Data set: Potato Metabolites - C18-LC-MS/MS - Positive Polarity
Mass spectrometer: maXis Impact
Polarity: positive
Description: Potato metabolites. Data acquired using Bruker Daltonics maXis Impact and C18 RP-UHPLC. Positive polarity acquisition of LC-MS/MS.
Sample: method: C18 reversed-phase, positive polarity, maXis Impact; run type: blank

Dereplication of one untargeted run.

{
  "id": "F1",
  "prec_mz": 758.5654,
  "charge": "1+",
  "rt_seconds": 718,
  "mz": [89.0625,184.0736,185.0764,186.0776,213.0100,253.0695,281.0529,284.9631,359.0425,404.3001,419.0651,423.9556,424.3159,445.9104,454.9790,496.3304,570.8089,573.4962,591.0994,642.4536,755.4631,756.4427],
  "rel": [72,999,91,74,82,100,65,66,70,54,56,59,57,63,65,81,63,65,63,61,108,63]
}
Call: [M+H]+ of PC 34:2, C42H80NO8P (rule-based lipid annotation). Only the total of carbons and double bonds is known.
Peak formulas, by exact mass: 642.4536 = C35H65NO7P+; 424.3159 = C21H47NO5P+; 184.0736 = C5H15NO4P+

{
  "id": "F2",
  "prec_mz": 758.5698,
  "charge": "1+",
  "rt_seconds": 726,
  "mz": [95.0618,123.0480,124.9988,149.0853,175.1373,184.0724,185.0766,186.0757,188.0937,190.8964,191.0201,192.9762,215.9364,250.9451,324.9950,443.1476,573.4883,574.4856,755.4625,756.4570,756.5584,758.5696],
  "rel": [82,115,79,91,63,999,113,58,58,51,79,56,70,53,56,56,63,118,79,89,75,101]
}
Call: Level 3: PC 34:2 | C42H80NO8P | [M+H]+.
Peak formulas, by exact mass: 758.5696 = precursor; 574.4856 = C36H64NO4+; 573.4883 = C37H65O4+; 184.0724 = C5H15NO4P+; 124.9988 = C2H6O4P+

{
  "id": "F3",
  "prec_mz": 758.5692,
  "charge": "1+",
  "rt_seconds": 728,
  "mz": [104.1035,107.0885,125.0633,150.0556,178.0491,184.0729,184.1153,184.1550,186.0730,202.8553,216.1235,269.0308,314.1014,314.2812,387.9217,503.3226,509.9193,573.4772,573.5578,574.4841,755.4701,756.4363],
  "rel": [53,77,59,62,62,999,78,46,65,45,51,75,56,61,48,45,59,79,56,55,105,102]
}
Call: Level 3: PC 34:2 | C42H80NO8P | [M+H]+.
Peak formulas, by exact mass: 574.4841 = C36H64NO4+; 573.5578 = C39H73O2+; 216.1235 = C10H18NO4+; 184.0729 = C5H15NO4P+; 178.0491 = C9H8NO3+; 150.0556 = C8H8NO2+
